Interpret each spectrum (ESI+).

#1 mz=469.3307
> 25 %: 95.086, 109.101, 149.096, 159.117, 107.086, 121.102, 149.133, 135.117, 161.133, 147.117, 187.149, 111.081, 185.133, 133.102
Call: Composition C30H45O4+; not identified further. Estimated probability 1.00. RT = 279 s.
Fragment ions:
187.149 C14H19+
185.133 C14H17+
161.133 C12H17+
159.117 C12H15+
149.133 C11H17+
149.096 C10H13O+
147.117 C11H15+
135.117 C10H15+
133.102 C10H13+
121.102 C9H13+
111.081 C7H11O+
109.101 C8H13+
107.086 C8H11+
95.086 C7H11+

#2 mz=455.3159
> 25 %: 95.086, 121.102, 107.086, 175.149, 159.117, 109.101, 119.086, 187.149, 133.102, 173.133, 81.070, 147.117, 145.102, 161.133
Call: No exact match. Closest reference: Asiatic Acid, CC1CCC2(C(=O)O)CCC3(C)C(=CCC4C5(C)CC(O)C(O)C(C)(CO)C5CCC43C)C2C1C ([M+H-H2O]+ 471.3469), shifted by -16.0313 (-CH4). (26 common, 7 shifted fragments) That gives C29H43O4+. The formula is firmer than the structure. RT = 279 s.
Fragment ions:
187.149 C14H19+
175.149 C13H19+
173.133 C13H17+
161.133 C12H17+
159.117 C12H15+
147.117 C11H15+
145.102 C11H13+
133.102 C10H13+
121.102 C9H13+
119.086 C9H11+
109.101 C8H13+
107.086 C8H11+
95.086 C7H11+
81.070 C6H9+

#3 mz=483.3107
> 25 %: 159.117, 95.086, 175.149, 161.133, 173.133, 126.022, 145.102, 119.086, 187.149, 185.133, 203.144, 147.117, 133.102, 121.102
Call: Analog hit: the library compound | C#CCOC(=O)C1(C)CCC2(C)CCC3(C)C(=C2C1)CC(=O)C1C2(C)CCC(OC(C)=O)C(C)(C)C2CCC13C | [M+H]+ | delta -68.0626 | -C5H8. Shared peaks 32, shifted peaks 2. Likely C30H42O5, observed as [M+H]+. The formula is firmer than the structure. RT = 280 s.
Fragment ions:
203.144 C14H19O+
187.149 C14H19+
185.133 C14H17+
175.149 C13H19+
173.133 C13H17+
161.133 C12H17+
159.117 C12H15+
147.117 C11H15+
145.102 C11H13+
133.102 C10H13+
121.102 C9H13+
119.086 C9H11+
95.086 C7H11+

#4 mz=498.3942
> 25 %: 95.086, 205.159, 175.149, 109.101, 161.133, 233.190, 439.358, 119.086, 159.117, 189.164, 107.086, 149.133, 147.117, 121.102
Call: Composition C32H52NO3+; not identified further. Estimated probability 0.97. RT = 288 s.
Fragment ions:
439.358 C30H47O2+ (C2H5NO lost)
233.190 C16H25O+
205.159 C14H21O+
189.164 C14H21+
175.149 C13H19+
161.133 C12H17+
159.117 C12H15+
149.133 C11H17+
147.117 C11H15+
121.102 C9H13+
119.086 C9H11+
109.101 C8H13+
107.086 C8H11+
95.086 C7H11+

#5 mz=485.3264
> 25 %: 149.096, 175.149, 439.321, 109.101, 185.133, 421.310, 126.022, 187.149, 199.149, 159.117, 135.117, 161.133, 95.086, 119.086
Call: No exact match. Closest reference: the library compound, C=C(C)C1CCC2(C(=O)O)CCC3(C)C(CCC4C5(C)CCC(=O)C(C)(C)C5C(O)CC43C)C12 ([M+H]+ 471.3469), shifted by +13.9793 (+O -H2). (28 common, 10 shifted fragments) So [M+H]+ of C30H44O5. Probably CH2 oxidized to a carbonyl; the site is not known. The link is tentative. RT = 291 s.
Fragment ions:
421.310 C29H41O2+ (CH2O2 + H2O lost)
199.149 C15H19+
187.149 C14H19+
185.133 C14H17+
175.149 C13H19+
161.133 C12H17+
159.117 C12H15+
149.096 C10H13O+
135.117 C10H15+
119.086 C9H11+
109.101 C8H13+
95.086 C7H11+

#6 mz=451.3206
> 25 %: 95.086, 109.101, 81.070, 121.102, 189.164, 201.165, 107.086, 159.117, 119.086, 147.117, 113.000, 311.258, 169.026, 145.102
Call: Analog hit: a known compound | CC(=CCCC(C)C1CCC2(C)C3=CCC4C(C)(C)C(=O)CCC4(C)C3CCC12C)C(=O)O | [M+H]+ | delta -4.0313 | -H4. 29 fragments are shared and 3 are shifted. That gives C30H42O3 ([M+H]+). Likely change: four fewer hydrogens (two more double bonds or rings). The scaffold is a hypothesis. RT = 292 s.
Fragment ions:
201.165 C15H21+
189.164 C14H21+
159.117 C12H15+
147.117 C11H15+
145.102 C11H13+
121.102 C9H13+
119.086 C9H11+
109.101 C8H13+
107.086 C8H11+
95.086 C7H11+
81.070 C6H9+

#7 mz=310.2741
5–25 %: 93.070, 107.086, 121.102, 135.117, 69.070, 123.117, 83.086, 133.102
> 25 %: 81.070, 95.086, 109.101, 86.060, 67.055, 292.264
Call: Composition C19H36NO2+; not identified further. Estimated probability 1.00. RT = 292 s.
Fragment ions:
292.264 C19H34NO+ (H2O lost)
135.117 C10H15+ (C9H21NO2 lost)
133.102 C10H13+ (C9H23NO2 lost)
123.117 C9H15+ (C10H21NO2 lost)
121.102 C9H13+ (C10H23NO2 lost)
109.101 C8H13+
107.086 C8H11+
95.086 C7H11+
93.070 C7H9+
86.060 C4H8NO+
83.086 C6H11+
81.070 C6H9+
69.070 C5H9+
67.055 C5H7+

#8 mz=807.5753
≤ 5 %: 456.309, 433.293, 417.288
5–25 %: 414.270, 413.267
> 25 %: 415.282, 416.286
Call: Composition C48H80NaO8+; not identified further. Class: Steroids and steroid derivatives. Estimated probability 1.00. RT = 297 s.
Fragment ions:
415.282 C24H40NaO4+
413.267 C24H38NaO4+

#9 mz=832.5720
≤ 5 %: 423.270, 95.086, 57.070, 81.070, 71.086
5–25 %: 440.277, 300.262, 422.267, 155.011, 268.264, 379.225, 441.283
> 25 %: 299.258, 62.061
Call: Not annotated. RT = 297 s

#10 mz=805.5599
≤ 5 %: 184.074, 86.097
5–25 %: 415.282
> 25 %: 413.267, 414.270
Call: Unknown. RT = 298 s

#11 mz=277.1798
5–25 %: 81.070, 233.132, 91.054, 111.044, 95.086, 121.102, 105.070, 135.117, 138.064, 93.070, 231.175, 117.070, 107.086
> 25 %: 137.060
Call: Composition C17H25O3+; not identified further. Estimated probability 1.00. RT = 298 s.
Fragment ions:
231.175 C16H23O+ (CH2O2 lost)
137.060 C8H9O2+ (C9H16O lost)
135.117 C10H15+ (C7H10O3 lost)
121.102 C9H13+ (C8H12O3 lost)
117.070 C9H9+ (C8H16O3 lost)
111.044 C6H7O2+ (C11H18O lost)
107.086 C8H11+ (C9H14O3 lost)
105.070 C8H9+ (C9H16O3 lost)
95.086 C7H11+ (C10H14O3 lost)
93.070 C7H9+ (C10H16O3 lost)
91.054 C7H7+ (C10H18O3 lost)
81.070 C6H9+ (C11H16O3 lost)

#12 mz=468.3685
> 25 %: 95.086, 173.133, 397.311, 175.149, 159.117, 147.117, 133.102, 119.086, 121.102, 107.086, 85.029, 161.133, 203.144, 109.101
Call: Composition C27H50NO5+; not identified further. Estimated probability 1.00. RT = 299 s.
Fragment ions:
397.311 C27H41O2+ (H9NO3 lost)
203.144 C14H19O+
175.149 C13H19+
173.133 C13H17+
161.133 C12H17+
159.117 C12H15+
147.117 C11H15+
133.102 C10H13+
121.102 C9H13+
119.086 C9H11+
109.101 C8H13+
107.086 C8H11+
95.086 C7H11+
85.029 C4H5O2+

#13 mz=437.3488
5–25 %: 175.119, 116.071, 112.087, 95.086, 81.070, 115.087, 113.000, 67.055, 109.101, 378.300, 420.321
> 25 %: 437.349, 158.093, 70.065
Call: Likely formula C24H44N4O3 ([M+H]+, ion C24H45N4O3+). Class: Carboxylic acids and derivatives. Estimated probability 0.95. RT = 300 s.
Fragment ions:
437.349 precursor
378.300 C23H40NO3+ (CH5N3 lost)
175.119 C6H15N4O2+
158.093 C6H12N3O2+
116.071 C5H10NO2+
115.087 C5H11N2O+
112.087 C5H10N3+
109.101 C8H13+
95.086 C7H11+
81.070 C6H9+
70.065 C4H8N+
67.055 C5H7+

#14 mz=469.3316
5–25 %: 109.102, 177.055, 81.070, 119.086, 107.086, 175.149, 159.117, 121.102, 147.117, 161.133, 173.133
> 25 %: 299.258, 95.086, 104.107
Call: Composition C30H45O4+; not identified further. Estimated probability 0.99. RT = 301 s.
Fragment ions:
299.258 C18H35O3+ (C12H10O lost)
177.055 C10H9O3+
175.149 C13H19+
173.133 C13H17+
161.133 C12H17+
159.117 C12H15+
147.117 C11H15+
121.102 C9H13+
119.086 C9H11+
109.102 C8H13+
107.086 C8H11+
95.086 C7H11+
81.070 C6H9+

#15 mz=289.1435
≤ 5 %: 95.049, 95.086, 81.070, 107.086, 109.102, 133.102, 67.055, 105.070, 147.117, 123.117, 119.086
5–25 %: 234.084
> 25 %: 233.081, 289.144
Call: Composition C17H21O4+; not identified further. Estimated probability 1.00. RT = 309 s.
Fragment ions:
289.144 precursor
233.081 C13H13O4+ (C4H8 lost)

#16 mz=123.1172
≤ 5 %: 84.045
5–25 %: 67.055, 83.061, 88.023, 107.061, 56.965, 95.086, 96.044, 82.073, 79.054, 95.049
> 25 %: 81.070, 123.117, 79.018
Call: Composition C9H15+; not identified further. Estimated probability 1.00. RT = 312 s.
Fragment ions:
123.117 precursor
95.086 C7H11+ (C2H4 lost)
81.070 C6H9+ (C3H6 lost)
79.054 C6H7+ (C3H8 lost)
67.055 C5H7+ (C4H8 lost)

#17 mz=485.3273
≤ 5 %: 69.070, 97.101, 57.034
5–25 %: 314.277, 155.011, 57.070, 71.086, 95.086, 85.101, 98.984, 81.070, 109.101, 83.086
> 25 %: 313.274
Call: Composition C30H45O5+; not identified further. Estimated probability 0.92. RT = 312 s.
Fragment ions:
313.274 C19H37O3+ (C11H8O2 lost)
109.101 C8H13+
95.086 C7H11+
85.101 C6H13+
83.086 C6H11+
81.070 C6H9+
71.086 C5H11+
57.070 C4H9+

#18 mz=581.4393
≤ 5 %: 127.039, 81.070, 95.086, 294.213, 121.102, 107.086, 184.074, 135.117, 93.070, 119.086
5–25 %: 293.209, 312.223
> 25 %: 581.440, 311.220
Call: Likely formula C32H62O7 ([M+Na]+, ion C32H62NaO7+). Estimated probability 0.97. RT = 313 s.
Fragment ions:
581.440 precursor
311.220 C16H32NaO4+
293.209 C16H30NaO3+
135.117 C10H15+
127.039 C6H7O3+
121.102 C9H13+
107.086 C8H11+
95.086 C7H11+
81.070 C6H9+

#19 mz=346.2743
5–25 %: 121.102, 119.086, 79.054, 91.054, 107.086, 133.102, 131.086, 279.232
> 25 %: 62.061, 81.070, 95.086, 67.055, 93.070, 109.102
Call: Fragments are those of a N-acylethanolamine. Mass fits NAE 20:5, C22H35NO2, as [M+H]+. Double-bond position and branching are not determined. RT = 317 s.
Fragment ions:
279.232 C18H31O2+ (C4H5N lost)
133.102 C10H13+
131.086 C10H11+
121.102 C9H13+
119.086 C9H11+
109.102 C8H13+
107.086 C8H11+
95.086 C7H11+
93.070 C7H9+
91.054 C7H7+
81.070 C6H9+
79.054 C6H7+
67.055 C5H7+
62.061 C2H8NO+

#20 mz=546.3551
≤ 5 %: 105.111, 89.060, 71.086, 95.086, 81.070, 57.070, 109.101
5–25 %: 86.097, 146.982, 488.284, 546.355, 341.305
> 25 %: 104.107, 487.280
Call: C26H54NO7P, seen as [M+Na]+: LPC 18:0. RT = 324 s.
Fragment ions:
546.355 precursor
487.280 C23H45NaO7P+ (C3H9N lost)
341.305 C21H41O3+
146.982 C2H5NaO4P+
109.101 C8H13+
104.107 C5H14NO+
95.086 C7H11+
86.097 C5H12N+
81.070 C6H9+
71.086 C5H11+
57.070 C4H9+

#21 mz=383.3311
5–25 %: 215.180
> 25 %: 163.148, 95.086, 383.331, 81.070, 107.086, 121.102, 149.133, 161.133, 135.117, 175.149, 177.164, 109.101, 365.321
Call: Composition C27H43O+; not identified further. Estimated probability 0.99. RT = 329 s.
Fragment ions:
383.331 precursor
365.321 C27H41+ (H2O lost)
215.180 C16H23+ (C11H20O lost)
177.164 C13H21+
175.149 C13H19+
163.148 C12H19+
161.133 C12H17+
149.133 C11H17+
135.117 C10H15+
121.102 C9H13+
109.101 C8H13+
107.086 C8H11+
95.086 C7H11+
81.070 C6H9+

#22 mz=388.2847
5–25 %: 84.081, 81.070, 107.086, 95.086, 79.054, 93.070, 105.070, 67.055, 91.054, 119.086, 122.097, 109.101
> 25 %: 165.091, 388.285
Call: Composition C24H38NO3+; not identified further. Estimated probability 0.99. RT = 342 s.
Fragment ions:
388.285 precursor
165.091 C10H13O2+
122.097 C8H12N+
119.086 C9H11+
109.101 C8H13+
107.086 C8H11+
105.070 C8H9+
95.086 C7H11+
93.070 C7H9+
91.054 C7H7+
84.081 C5H10N+
81.070 C6H9+
79.054 C6H7+
67.055 C5H7+

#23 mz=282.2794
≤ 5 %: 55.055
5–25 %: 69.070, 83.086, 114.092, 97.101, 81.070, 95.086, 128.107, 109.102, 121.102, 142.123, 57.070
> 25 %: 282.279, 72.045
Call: Composition C18H36NO+; not identified further. Estimated probability 1.00. RT = 342 s.
Fragment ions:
282.279 precursor
142.123 C8H16NO+ (C10H20 lost)
128.107 C7H14NO+ (C11H22 lost)
121.102 C9H13+ (C9H23NO lost)
114.092 C6H12NO+ (C12H24 lost)
109.102 C8H13+ (C10H23NO lost)
97.101 C7H13+ (C11H23NO lost)
95.086 C7H11+ (C11H25NO lost)
83.086 C6H11+ (C12H25NO lost)
81.070 C6H9+
72.045 C3H6NO+
69.070 C5H9+
57.070 C4H9+
55.055 C4H7+

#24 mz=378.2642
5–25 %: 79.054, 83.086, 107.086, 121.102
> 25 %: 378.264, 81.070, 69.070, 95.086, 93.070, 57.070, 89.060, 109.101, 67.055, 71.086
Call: Composition C22H36NO4+; not identified further. Estimated probability 0.99. RT = 345 s.
Fragment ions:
378.264 precursor
121.102 C9H13+
109.101 C8H13+
107.086 C8H11+
95.086 C7H11+
93.070 C7H9+
83.086 C6H11+
81.070 C6H9+
79.054 C6H7+
71.086 C5H11+
69.070 C5H9+
67.055 C5H7+
57.070 C4H9+

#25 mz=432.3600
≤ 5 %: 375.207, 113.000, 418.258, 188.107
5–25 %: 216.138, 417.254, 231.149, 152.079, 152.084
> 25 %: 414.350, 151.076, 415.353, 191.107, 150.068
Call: Unassigned. RT = 349 s

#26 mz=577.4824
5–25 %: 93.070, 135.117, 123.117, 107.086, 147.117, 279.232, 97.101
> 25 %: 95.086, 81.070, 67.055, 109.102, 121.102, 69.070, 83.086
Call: Best ion formula, uncertain: C36H65O5+. Another ion of the same compound would help confirm this. Estimated probability 0.75. RT = 350 s.
Fragment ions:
279.232 C18H31O2+
147.117 C11H15+
135.117 C10H15+
123.117 C9H15+
121.102 C9H13+
109.102 C8H13+
107.086 C8H11+
97.101 C7H13+
95.086 C7H11+
93.070 C7H9+
83.086 C6H11+
81.070 C6H9+
69.070 C5H9+
67.055 C5H7+

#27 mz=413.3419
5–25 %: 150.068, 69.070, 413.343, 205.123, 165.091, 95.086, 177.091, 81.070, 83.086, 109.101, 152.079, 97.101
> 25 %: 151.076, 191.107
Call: Composition C28H45O2+; not identified further. Estimated probability 0.99. RT = 350 s.
Fragment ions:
413.343 precursor
205.123 C13H17O2+
191.107 C12H15O2+
177.091 C11H13O2+
165.091 C10H13O2+
151.076 C9H11O2+
150.068 C9H10O2+•
109.101 C8H13+
97.101 C7H13+
95.086 C7H11+
83.086 C6H11+
81.070 C6H9+
69.070 C5H9+

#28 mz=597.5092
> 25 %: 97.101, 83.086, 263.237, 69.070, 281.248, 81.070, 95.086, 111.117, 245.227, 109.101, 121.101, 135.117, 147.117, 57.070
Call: Composition C36H69O6+; not identified further. Class: Fatty Acyls. Estimated probability 0.92. RT = 351 s.
Fragment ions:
281.248 C18H33O2+
263.237 C18H31O+
245.227 C18H29+
147.117 C11H15+
135.117 C10H15+
121.101 C9H13+
111.117 C8H15+
109.101 C8H13+
97.101 C7H13+
95.086 C7H11+
83.086 C6H11+
81.070 C6H9+
69.070 C5H9+
57.070 C4H9+

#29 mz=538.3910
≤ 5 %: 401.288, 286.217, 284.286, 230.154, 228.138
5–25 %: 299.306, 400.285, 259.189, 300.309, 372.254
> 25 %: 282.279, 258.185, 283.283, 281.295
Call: No confident match or formula. RT = 353 s

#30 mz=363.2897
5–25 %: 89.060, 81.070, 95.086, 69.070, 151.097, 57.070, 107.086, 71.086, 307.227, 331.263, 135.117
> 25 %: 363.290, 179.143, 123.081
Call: Composition C23H39O3+; not identified further. Estimated probability 0.95. RT = 354 s.
Fragment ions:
363.290 precursor
331.263 C22H35O2+ (CH4O lost)
307.227 C19H31O3+ (C4H8 lost)
179.143 C12H19O+ (C11H20O2 lost)
135.117 C10H15+
123.081 C8H11O+
107.086 C8H11+
95.086 C7H11+
81.070 C6H9+
71.086 C5H11+
69.070 C5H9+
57.070 C4H9+

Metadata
Organism: Mus musculus
Acquired on: Q-Exactive
Material: feces
Genotype: Apoe knockout
Title: ApoEKO IHC mousegut
Repository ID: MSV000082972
